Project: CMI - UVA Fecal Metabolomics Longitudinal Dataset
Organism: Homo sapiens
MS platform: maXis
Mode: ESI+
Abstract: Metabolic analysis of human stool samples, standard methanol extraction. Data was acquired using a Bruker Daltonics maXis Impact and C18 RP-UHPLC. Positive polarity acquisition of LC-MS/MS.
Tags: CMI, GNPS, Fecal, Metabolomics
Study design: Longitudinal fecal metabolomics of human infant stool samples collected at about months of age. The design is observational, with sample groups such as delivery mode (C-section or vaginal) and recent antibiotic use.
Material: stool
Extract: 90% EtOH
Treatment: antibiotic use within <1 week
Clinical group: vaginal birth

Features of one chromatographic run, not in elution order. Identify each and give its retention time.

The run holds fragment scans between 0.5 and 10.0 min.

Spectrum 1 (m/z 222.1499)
LARGE [over 40%] at m/z 148.076 [C9H10NO+ (loss of C4H10O)]	222.150 [precursor].
MEDIUM [10 to 40%] at m/z 121.065 [C8H9O+ (loss of C5H11NO)]	133.052 [C8H7NO+•]	149.081	166.089.
SMALL [up to 10%] at m/z 130.065	167.090	176.110	199.995.
Call: The ion is C13H20NO2+. Retention 2.5 min.

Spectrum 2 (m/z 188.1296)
LARGE [over 40%] at m/z 142.124 [C8H16NO+ (loss of CH2O2)].
MEDIUM [10 to 40%] at m/z 146.081 [C6H12NO3+ (loss of C3H6)]	188.128 [precursor].
SMALL [up to 10%] at m/z 84.961	116.951	117.958	124.112 [C8H14N+ (loss of CH2O2 + H2O)]	128.987	141.030	166.058.
Call: Ion C9H18NO3+, likely [M+H]+ of C9H17NO3; structure open. Class: Carboxylic acids and derivatives. Retention 0.7 min.
Structure candidates for C9H17NO3 [M+H]+, most likely first: 10% 1-butyl-4-hydroxypyrrolidine-2-carboxylic acid, CCCCN1CC(O)CC1C(=O)O; 90% something else

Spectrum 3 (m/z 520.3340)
LARGE [over 40%] at m/z 89.060 [C4H9O2+]	133.087 [C6H13O3+]	177.113 [C8H17O4+]	503.308 [C22H47O12+ (loss of NH3)].
MEDIUM [10 to 40%] at m/z 221.139 [C10H21O5+]	520.337 [precursor].
SMALL [up to 10%] at m/z 87.044 [C4H7O2+]	219.102	265.166	504.310.
Call: [M+NH4]+ of C22H46O12. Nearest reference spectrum undecaethylene glycol, OCCOCCOCCOCCOCCOCCOCCOCCOCCOCCOCCO; the fit is partial, so an isomer is as likely. Retention 2.8 min.

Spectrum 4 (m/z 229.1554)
LARGE [over 40%] at m/z 86.096 [C5H12N+ (loss of C6H9NO3)]	116.072 [C5H10NO2+ (loss of C6H11NO)]	121.067.
MEDIUM [10 to 40%] at m/z 105.034 [C7H5O+ (loss of C4H16N2O2)]	149.060	229.156 [precursor].
SMALL [up to 10%] at m/z 131.003	150.060	157.036	182.098.
Call: Ion C11H21N2O3+, likely [M+H]+ of C11H20N2O3; structure open. Class: Carboxylic acids and derivatives. Retention 2.5 min.
Structure candidates for C11H20N2O3 [M+H]+, most likely first: 6% H-Ile-Pro-OH, CCC(C)C(N)C(=O)N1CCCC1C(=O)O; 5% Leucylproline, CC(C)CC(N)C(=O)N1CCCC1C(=O)O; 89% something else

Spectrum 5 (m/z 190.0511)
LARGE [over 40%] at m/z 144.044 [C9H6NO+ (loss of CH2O2)]	162.056 [C9H8NO2+ (loss of CO)]	190.052 [precursor].
MEDIUM [10 to 40%] at m/z 83.052	116.049 [C8H6N+ (loss of C2H2O3)]	131.032	145.048	172.042.
SMALL [up to 10%] at m/z 146.062	161.013.
Call: Ion C10H8NO3+, likely [M+H]+ of C10H7NO3; structure open. Retention 2.6 min.
Structure candidates for C10H7NO3 [M+H]+, most likely first: 14% Kynurenic acid, O=C(O)c1cc(=O)c2ccccc2[nH]1; 7% 8-hydroxy-2-quinolinecarboxylic acid, O=C(O)c1ccc2cccc(O)c2n1; 79% something else

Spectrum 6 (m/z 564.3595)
LARGE [over 40%] at m/z 89.060 [C4H9O2+]	133.087 [C6H13O3+]	177.113 [C8H17O4+]	547.333 [C24H51O13+ (loss of NH3)].
MEDIUM [10 to 40%] at m/z 221.139 [C10H21O5+]	548.334	564.363 [precursor].
SMALL [up to 10%] at m/z 87.044 [C4H7O2+]	90.063	134.091.
Call: Level 3: C24H50O13 | [M+NH4]+ | dodecaethylene glycol or isomer | OCCOCCOCCOCCOCCOCCOCCOCCOCCOCCOCCOCCO. (Organic oxygen compounds > Organooxygen compounds). Retention 2.8 min.

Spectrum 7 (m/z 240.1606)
LARGE [over 40%] at m/z 148.076	166.088 [C9H12NO2+ (loss of C4H10O)]	222.150 [C13H20NO2+ (loss of H2O)].
MEDIUM [10 to 40%] at m/z 120.081	163.078	223.151	240.160 [precursor].
SMALL [up to 10%] at m/z 121.065 [C8H9O+ (loss of C5H13NO2)]	133.054	149.079.
Call: C13H21NO3, seen as [M+H]+. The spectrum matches Salbutamol, c1c(C(O)CNC(C)(C)C)ccc(O)c1CO (MSI level 2). Retention 2.4 min.

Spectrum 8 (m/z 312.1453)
LARGE [over 40%] at m/z 149.060 [C9H9O2+ (loss of C6H13NO4)]	276.123 [C15H18NO4+ (loss of 2 H2O)]	294.135 [C15H20NO5+ (loss of H2O)].
MEDIUM [10 to 40%] at m/z 91.054 [C7H7+]	105.035 [C7H5O+]	120.082 [C8H10N+ (loss of C7H12O6)]	145.073	248.128 [C14H18NO3+ (loss of CH2O2 + H2O)]	277.129	295.140.
Call: Ion C15H22NO6+, likely [M+H]+ of C15H21NO6; structure open. Retention 2.6 min.

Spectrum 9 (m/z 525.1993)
LARGE [over 40%] at m/z 175.088 [C10H11N2O+]	203.083 [C11H11N2O2+]	245.093 [C13H13N2O3+]	263.104 [C13H15N2O4+].
MEDIUM [10 to 40%] at m/z 91.055 [C7H7+]	120.082 [C8H10N+]	130.066 [C9H8N+]	264.109.
SMALL [up to 10%] at m/z 157.077 [C10H9N2+]	246.096.
Call: The ion is C26H29N4O8+. Class: Carboxylic acids and derivatives. Retention 2.7 min.

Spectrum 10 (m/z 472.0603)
LARGE [over 40%] at m/z 126.013 [C4H4N3S+]	183.059 [C8H11N2OS+]	384.081 [C14H18N5O4S2+ (loss of C2O4)].
MEDIUM [10 to 40%] at m/z 82.065 [C5H8N+]	140.054 [C7H10NS+]	245.035	303.022	350.096	428.070 [C15H18N5O6S2+ (loss of CO2)]	472.061 [precursor].
Call: Ion C16H18N5O8S2+, likely [M+H]+ of C16H17N5O8S2; structure open. Retention 2.7 min.
Structure candidates for C16H17N5O8S2 [M+H]+, most likely first: 10% CC=C1CSC(C(NC(=O)C(=NOCC(=O)O)c2csc(N)n2)C(=O)O)N=C1C(=O)O; 3% CC1OC(=O)C2=C1CSC(C(NC(=O)C(=NOCC(=O)O)c1csc(N)n1)C(=O)O)N2; 87% something else
